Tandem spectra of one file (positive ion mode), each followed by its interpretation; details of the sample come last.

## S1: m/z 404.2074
Masse 69.0353 Int. 37
Masse 93.0697 Int. 27
Masse 105.0700 Int. 401 C8H9+
Masse 119.0491 Int. 24
Masse 121.0647 Int. 357 C8H9O+
Masse 129.0542 Int. 63 C6H9O3+
Masse 147.0651 Int. 82 C6H11O4+
Masse 267.1242 Int. 185 C17H17NO2+•
Masse 281.1031 Int. 27
Masse 315.0860 Int. 25
Masse 323.1267 Int. 25
Masse 341.1399 Int. 46
Masse 347.1830 Int. 100
Masse 353.1539 Int. 152
Masse 369.1687 Int. 25
Masse 387.1811 Int. 1000 C22H27O6+ loss of NH3
Masse 404.2059 Int. 219 C22H30NO6+ (precursor)
Interpretation: Likely formula C22H26O6 ([M+NH4]+, ion C22H30NO6+). Confidence 0.98. It comes off at 29 s.
Structure candidates for C22H26O6 [M+NH4]+, most likely first: Cc1ccc(C2OC3COC(c4ccc(C)cc4)OC3C(C(O)CO)O2)cc1: 0.47; Cc1cccc(C2OC3COC(c4cccc(C)c4)OC3C(C(O)CO)O2)c1: 0.06; Cc1ccccc1C1OC2COC(c3ccccc3C)OC2C(C(O)CO)O1: 0.05; Cc1ccc(C2OCC(C3OC(c4ccc(C)cc4)OC3C(O)CO)O2)cc1: 0.04; none of these: 0.38

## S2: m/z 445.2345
Masse 59.0632 Int. 58
Masse 107.0866 Int. 50
Masse 115.0554 Int. 42
Masse 117.0703 Int. 64 C9H9+
Masse 119.0860 Int. 1000 C9H11+
Masse 129.0553 Int. 43 C6H9O3+
Masse 133.0649 Int. 64 C9H9O+
Masse 135.0812 Int. 673 C9H11O+
Masse 145.1017 Int. 26
Masse 147.0650 Int. 39
Masse 157.1009 Int. 23
Masse 281.1385 Int. 69 C15H21O5+ loss of C9H12N2O
Masse 415.2125 Int. 246
Masse 445.2362 Int. 73 C24H33N2O6+ (precursor)
Interpretation: Ion formula C24H33N2O6+; adduct and structure open. This ion alone may not settle the call. Confidence 0.93. It comes off at 33 s.

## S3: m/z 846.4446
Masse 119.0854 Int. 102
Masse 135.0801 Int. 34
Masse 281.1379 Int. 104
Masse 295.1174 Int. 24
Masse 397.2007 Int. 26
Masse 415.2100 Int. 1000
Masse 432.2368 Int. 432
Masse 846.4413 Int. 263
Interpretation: Unknown. It comes off at 46 s.

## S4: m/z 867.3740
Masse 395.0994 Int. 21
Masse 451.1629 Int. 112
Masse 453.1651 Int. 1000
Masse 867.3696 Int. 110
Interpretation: Unassigned. It comes off at 53 s.

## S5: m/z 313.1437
Masse 91.0546 Int. 659 C7H7+
Masse 149.0229 Int. 1000 C8H5O3+ loss of C11H16O
Masse 205.0857 Int. 291 C12H13O3+ loss of C7H8O
Masse 235.1681 Int. 33
Masse 239.0694 Int. 27
Masse 299.2569 Int. 43
Masse 313.1439 Int. 224 C19H21O4+ (precursor)
Interpretation: Ion formula C19H21O4+; adduct and structure open. Confidence 1.00. It comes off at 65 s.

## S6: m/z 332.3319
Masse 58.0687 Int. 24
Masse 91.0546 Int. 22
Masse 115.0513 Int. 23
Masse 117.0692 Int. 66 C9H9+
Masse 119.0853 Int. 640 C9H11+
Masse 149.0587 Int. 53
Masse 192.1826 Int. 19
Masse 203.1258 Int. 15
Masse 212.2356 Int. 186
Masse 230.2490 Int. 69
Masse 252.2029 Int. 22
Masse 255.2299 Int. 64
Masse 269.1392 Int. 14
Masse 269.2028 Int. 26
Masse 269.2512 Int. 18
Masse 272.1548 Int. 14
Masse 272.2089 Int. 33
Masse 272.2588 Int. 125
Masse 315.1661 Int. 15
Masse 315.2468 Int. 18
Masse 319.1112 Int. 112
Masse 319.1655 Int. 23
Masse 319.2271 Int. 44
Masse 319.3038 Int. 38
Masse 332.3307 Int. 1000 C23H42N+ (precursor)
Interpretation: Ion formula C23H42N+; adduct and structure open. Confidence 0.98. It comes off at 70 s.

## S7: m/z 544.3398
Masse 124.9983 Int. 25
Masse 156.1393 Int. 20
Masse 161.1311 Int. 30
Masse 184.0724 Int. 901 C5H15NO4P+
Masse 366.2586 Int. 21
Masse 423.3330 Int. 35
Masse 425.1589 Int. 27
Masse 425.2448 Int. 24
Masse 425.3232 Int. 79
Masse 425.3527 Int. 29
Masse 440.2794 Int. 45 C27H38NO4+ loss of CH13O3P
Masse 440.3714 Int. 21
Masse 442.3526 Int. 192
Masse 457.1647 Int. 27
Masse 457.2982 Int. 233
Masse 526.3309 Int. 28
Masse 544.3391 Int. 1000 C28H51NO7P+ (precursor)
Interpretation: Likely formula C28H50NO7P ([M+H]+, ion C28H51NO7P+). Confidence 0.98. It comes off at 73 s.

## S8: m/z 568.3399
Masse 104.1067 Int. 11
Masse 124.9984 Int. 12
Masse 184.0722 Int. 537 C5H15NO4P+
Masse 442.3484 Int. 19
Masse 457.2971 Int. 20
Masse 544.3414 Int. 143
Masse 550.3284 Int. 46 C30H49NO6P+ loss of H2O
Masse 568.3383 Int. 1000 C30H51NO7P+ (precursor)
Interpretation: lysophosphatidylcholine; LPC 22:6; C30H50NO7P; [M+H]+. It comes off at 73 s.

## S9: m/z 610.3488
Masse 184.0724 Int. 599 C5H15NO4P+
Masse 385.2724 Int. 842
Masse 407.2585 Int. 34
Masse 431.1696 Int. 51
Masse 451.1602 Int. 40
Masse 465.2276 Int. 46
Masse 505.2204 Int. 66
Masse 505.2517 Int. 25
Masse 507.2147 Int. 20
Masse 508.2659 Int. 22
Masse 508.2919 Int. 28
Masse 513.3043 Int. 27
Masse 526.2866 Int. 1000
Masse 531.1970 Int. 46
Masse 548.2764 Int. 180 C29H43NO7P+ loss of C3H10O
Masse 548.3103 Int. 59 C30H47NO6P+ loss of C2H6O2
Masse 548.3816 Int. 42
Masse 585.2251 Int. 207
Masse 585.3521 Int. 299
Masse 610.3495 Int. 980 C32H53NO8P+ (precursor)
Interpretation: phosphatidylcholine; PC 24:6; C32H52NO8P; [M+H]+. Sum composition; the individual chains are not resolved. It comes off at 78 s.

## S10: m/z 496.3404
Masse 124.9988 Int. 31
Masse 184.0724 Int. 1000 C5H15NO4P+
Masse 235.1681 Int. 39
Masse 239.1498 Int. 85
Masse 341.2672 Int. 34
Masse 393.3192 Int. 76
Masse 400.3409 Int. 767 C23H46NO4+ loss of CH5O3P
Masse 410.2675 Int. 40
Masse 410.3469 Int. 71
Masse 478.3326 Int. 38
Masse 496.3387 Int. 928 C24H51NO7P+ (precursor)
Interpretation: Ion formula C24H51NO7P+; adduct and structure open. Confidence 1.00. It comes off at 83 s.

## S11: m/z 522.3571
Masse 124.9983 Int. 28
Masse 157.1013 Int. 25
Masse 173.0581 Int. 22
Masse 184.0723 Int. 939 C5H15NO4P+
Masse 301.1415 Int. 27
Masse 314.3399 Int. 48 C20H44NO+
Masse 317.1136 Int. 36
Masse 332.3304 Int. 124 C23H42N+ loss of C3H11O7P
Masse 341.0977 Int. 22
Masse 358.3676 Int. 480 C22H48NO2+ loss of C4H5O5P
Masse 375.1551 Int. 34
Masse 375.2485 Int. 41
Masse 504.3431 Int. 39 C26H51NO6P+ loss of H2O
Masse 522.3533 Int. 1000 C26H53NO7P+ (precursor)
Interpretation: Ion formula C26H53NO7P+; adduct and structure open. Confidence 0.99. It comes off at 91 s.

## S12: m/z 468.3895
Masse 89.0598 Int. 85
Masse 133.0850 Int. 172
Masse 177.1113 Int. 98
Masse 195.1224 Int. 23
Masse 239.1490 Int. 26
Masse 283.1750 Int. 804 C12H27O7+ loss of C12H27N
Masse 346.2758 Int. 18
Masse 367.1924 Int. 29
Masse 397.2959 Int. 23
Masse 426.3580 Int. 378
Masse 451.3631 Int. 229 C24H51O7+ loss of NH3
Masse 468.3899 Int. 1000 C24H54NO7+ (precursor)
Interpretation: Likely formula C24H50O7 ([M+NH4]+, ion C24H54NO7+). Confidence 0.96. It comes off at 96 s.
Structure candidates for C24H50O7 [M+NH4]+, most likely first: Hexaethylene glycol monododecyl ether, CCCCCCCCCCCCOCCOCCOCCOCCOCCOCCO: 0.45; CCCCCCCCCCC(C)OCCOCCOCCOCCOCCOCCO (in silico): 0.04; CCCCCCCC(CCCC)OCCOCCOCCOCCOCCOCCO: 0.03; none of these: 0.48

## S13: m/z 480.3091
Masse 124.9980 Int. 23
Masse 184.0703 Int. 39
Masse 195.1180 Int. 60
Masse 240.1002 Int. 25
Masse 283.2617 Int. 879 C18H35O2+ loss of C5H12NO5P
Masse 299.1887 Int. 25
Masse 308.2877 Int. 33
Masse 339.2904 Int. 401 C21H39O3+ loss of C2H8NO4P
Masse 343.1975 Int. 112
Masse 363.3111 Int. 264
Masse 367.2996 Int. 35
Masse 380.2914 Int. 37
Masse 380.3276 Int. 77 C20H47NO3P+ loss of C3O4
Masse 380.3463 Int. 68
Masse 385.2936 Int. 673
Masse 401.1898 Int. 34
Masse 401.2193 Int. 31
Masse 401.2708 Int. 429
Masse 402.2040 Int. 26
Masse 402.2689 Int. 218
Masse 402.3564 Int. 1000
Masse 419.2497 Int. 29
Masse 462.3004 Int. 95
Interpretation: LPE 18:1, C23H46NO7P, [M+H]+; lysophosphatidylethanolamine by its class-specific fragments. The chain is known only by its carbons and double bonds. It comes off at 106 s.

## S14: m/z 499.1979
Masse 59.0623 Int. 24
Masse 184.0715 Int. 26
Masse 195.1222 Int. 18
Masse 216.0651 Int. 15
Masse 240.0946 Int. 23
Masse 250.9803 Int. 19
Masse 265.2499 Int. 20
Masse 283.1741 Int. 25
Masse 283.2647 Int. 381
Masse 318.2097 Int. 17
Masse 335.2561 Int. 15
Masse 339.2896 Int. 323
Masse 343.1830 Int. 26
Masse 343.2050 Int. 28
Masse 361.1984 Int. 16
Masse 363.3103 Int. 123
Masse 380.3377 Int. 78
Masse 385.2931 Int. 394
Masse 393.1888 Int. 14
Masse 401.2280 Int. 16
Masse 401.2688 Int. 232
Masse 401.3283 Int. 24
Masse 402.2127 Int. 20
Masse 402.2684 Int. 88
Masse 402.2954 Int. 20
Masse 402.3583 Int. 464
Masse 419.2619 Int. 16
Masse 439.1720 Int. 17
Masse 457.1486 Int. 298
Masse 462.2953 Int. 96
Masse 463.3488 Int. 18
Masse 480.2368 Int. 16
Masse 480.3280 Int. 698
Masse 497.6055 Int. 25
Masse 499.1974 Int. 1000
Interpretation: Not annotated. It comes off at 106 s.

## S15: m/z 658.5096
Masse 89.0604 Int. 20 C4H9O2+
Masse 133.0856 Int. 61 C6H13O3+
Masse 177.1119 Int. 44 C8H17O4+
Masse 221.1394 Int. 14
Masse 265.1646 Int. 9
Masse 309.1922 Int. 6
Masse 327.2041 Int. 5
Masse 371.2301 Int. 9
Masse 415.2549 Int. 12 C18H39O10+
Masse 459.2813 Int. 235 C20H43O11+ loss of C13H29N
Masse 463.2165 Int. 5
Masse 492.2745 Int. 8
Masse 526.4310 Int. 8
Masse 547.3657 Int. 10
Masse 548.3055 Int. 10
Masse 575.4128 Int. 28
Masse 589.3296 Int. 9
Masse 591.3895 Int. 106
Masse 608.3282 Int. 100
Masse 641.4849 Int. 31 C33H69O11+ loss of NH3
Masse 656.4210 Int. 9
Masse 658.5120 Int. 1000 C33H72NO11+ (precursor)
Interpretation: Likely formula C33H68O11 ([M+NH4]+, ion C33H72NO11+). Confidence 0.95. It comes off at 114 s.
Structure candidates for C33H68O11 [M+NH4]+, most likely first: CCCCCCCCCCCC(C)OCCOCCOCCOCCOCCOCCOCCOCCOCCOCCO: 0.13; C13-Alcohol-10-ethoxylate, CCCCCCCCCCCCCOCCOCCOCCOCCOCCOCCOCCOCCOCCOCCO: 0.07; none of these: 0.80

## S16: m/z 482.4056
Masse 89.0607 Int. 85
Masse 133.0860 Int. 192
Masse 177.1120 Int. 121
Masse 195.1224 Int. 27
Masse 239.1490 Int. 33 C10H23O6+
Masse 283.1754 Int. 790 C12H27O7+ loss of C13H29N
Masse 465.3795 Int. 294 C25H53O7+ loss of NH3
Masse 482.4054 Int. 1000 C25H56NO7+ (precursor)
Interpretation: Likely formula C25H52O7 ([M+NH4]+, ion C25H56NO7+). Confidence 0.94. It comes off at 122 s.
Structure candidates for C25H52O7 [M+NH4]+, most likely first: CCCCCCCCCCCCCOCCOCCOCCOCCOCCOCCO: 0.22; CCCCCCCCCCCC(C)OCCOCCOCCOCCOCCOCCO (in silico): 0.10; none of these: 0.68

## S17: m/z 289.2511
Masse 121.1006 Int. 84 C9H13+ loss of C11H20O
Masse 123.1148 Int. 27
Masse 135.1161 Int. 140 C10H15+ loss of C10H18O
Masse 137.1316 Int. 26
Masse 149.1315 Int. 64 C11H17+ loss of C9H16O
Masse 191.1794 Int. 1000 C14H23+ loss of C6H10O
Masse 289.2517 Int. 215 C20H33O+ (precursor)
Interpretation: Ion formula C20H33O+; adduct and structure open. Confidence 1.00. It comes off at 124 s.

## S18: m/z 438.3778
Masse 89.0609 Int. 123
Masse 133.0862 Int. 264
Masse 151.0965 Int. 34
Masse 177.1124 Int. 78
Masse 195.1230 Int. 37
Masse 239.1497 Int. 1000 C10H23O6+ loss of C13H29N
Masse 329.2476 Int. 82
Masse 403.2850 Int. 47
Masse 421.3543 Int. 484
Masse 438.3802 Int. 869 C23H52NO6+ (precursor)
Interpretation: Likely formula C23H48O6 ([M+NH4]+, ion C23H52NO6+). Confidence 0.98. It comes off at 124 s.
Structure candidates for C23H48O6 [M+NH4]+, most likely first: 2-[2-[2-[2-(2-tridecoxyethoxy)ethoxy]ethoxy]ethoxy]ethanol, CCCCCCCCCCCCCOCCOCCOCCOCCOCCO: 0.20; CCCCCCCCCCCC(C)OCCOCCOCCOCCOCCO (in silico): 0.08; CC(C)CC(C)CCCC(C)CCOCCOCCOCCOCCOCCO: 0.03; none of these: 0.69

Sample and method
Source: Mus musculus
Material: retinal tissue
Sex: female
Time: 1 year old
Method: QTOF positive mode
Genotype: ABCA1/ABCG1 double knockout, macrophage specific (LysM Cre)
Title: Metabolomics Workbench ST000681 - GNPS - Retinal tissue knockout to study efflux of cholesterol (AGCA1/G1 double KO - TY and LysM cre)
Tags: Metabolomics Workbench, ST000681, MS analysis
